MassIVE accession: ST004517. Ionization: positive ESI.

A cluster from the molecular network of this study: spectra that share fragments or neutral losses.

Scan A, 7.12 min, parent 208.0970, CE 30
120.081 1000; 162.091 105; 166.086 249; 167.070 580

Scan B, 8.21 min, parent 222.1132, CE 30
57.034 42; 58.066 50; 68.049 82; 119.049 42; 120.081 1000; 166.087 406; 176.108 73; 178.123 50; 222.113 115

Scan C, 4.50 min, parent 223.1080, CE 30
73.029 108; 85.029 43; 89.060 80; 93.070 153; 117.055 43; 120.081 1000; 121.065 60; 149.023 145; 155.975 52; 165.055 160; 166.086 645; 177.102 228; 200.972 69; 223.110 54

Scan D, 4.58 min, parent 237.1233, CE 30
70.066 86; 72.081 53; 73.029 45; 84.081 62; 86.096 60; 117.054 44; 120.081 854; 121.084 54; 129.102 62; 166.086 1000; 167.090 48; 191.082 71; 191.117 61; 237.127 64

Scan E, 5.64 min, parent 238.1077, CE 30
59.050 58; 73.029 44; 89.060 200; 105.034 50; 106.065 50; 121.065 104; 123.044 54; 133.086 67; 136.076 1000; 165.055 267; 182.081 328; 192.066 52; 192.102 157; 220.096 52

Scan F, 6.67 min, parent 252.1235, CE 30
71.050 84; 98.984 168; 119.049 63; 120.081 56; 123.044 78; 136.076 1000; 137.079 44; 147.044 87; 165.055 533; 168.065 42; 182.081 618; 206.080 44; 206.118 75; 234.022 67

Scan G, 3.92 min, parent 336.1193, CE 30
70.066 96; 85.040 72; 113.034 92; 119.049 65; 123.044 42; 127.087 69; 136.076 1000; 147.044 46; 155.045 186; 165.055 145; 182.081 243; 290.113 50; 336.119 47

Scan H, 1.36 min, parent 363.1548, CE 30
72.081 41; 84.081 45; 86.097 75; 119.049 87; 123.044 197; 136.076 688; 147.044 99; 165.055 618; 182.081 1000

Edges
E vs B: delta m/z 15.995, +O
C vs B: delta m/z 0.995, +N -CH
D vs B: delta m/z 15.010, +HN
B vs A: delta m/z 14.016, +CH2
F vs E: delta m/z 14.016, +CH2
G vs E: delta m/z 98.012, +C3H2N2O2
H vs F: delta m/z 111.031, +C5H5NO2

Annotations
B: The precursor loses CH2O2 (formic acid (or H2O + CO)) to 176.108. Characteristic ions: 120.081 phenylalanine immonium. Level 2: C12H15NO3 | [M+H]+ | CCC(=O)NC(Cc1ccccc1)C(=O)O
E: C12H15NO4, [M+H]+, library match (level 2). SMILES CCC(=O)NC(Cc1ccc(O)cc1)C(=O)O
C: C11H14N2O3, [M+H]+: Glycyl-L-phenylalanine or an isomer (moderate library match). NCC(=O)NC(Cc1ccccc1)C(=O)O
D: C12H17N2O3+; most likely C12H16N2O3 as [M+H]+. No structure assigned.
A: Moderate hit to N-acetylphenylalanine, OC(=O)C(Cc1ccccc1)NC(C)=O; C11H13NO3 as [M+H]+. The formula is firmer than the structure.
F: Peaks explained: 182.081 C9H12NO3+, 165.055 C9H9O3+, 136.076 C8H10NO+. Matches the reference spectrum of Tyr-C4:0. Formula C13H17NO4, ion [M+H]+, structure CCCC(=O)NC(Cc1ccc(O)cc1)C(=O)O.
G: Main product ions: 182.081 C9H12NO3+, 165.055 C9H9O3+, 155.045 C6H7N2O3+, 136.076 C8H10NO+. C15H18N3O6+; most likely C15H17N3O6 as [M+H]+. No structure assigned. Likely class: Carboxylic acids and derivatives. Estimated probability 0.93.
H: Main product ions: 182.081 C9H12NO3+, 165.055 C9H9O3+, 147.044 C9H7O2+, 136.076 C8H10NO+, 123.044 C7H7O2+, 119.049 C8H7O+. The ion is C18H23N2O6+. Estimated probability 1.00.
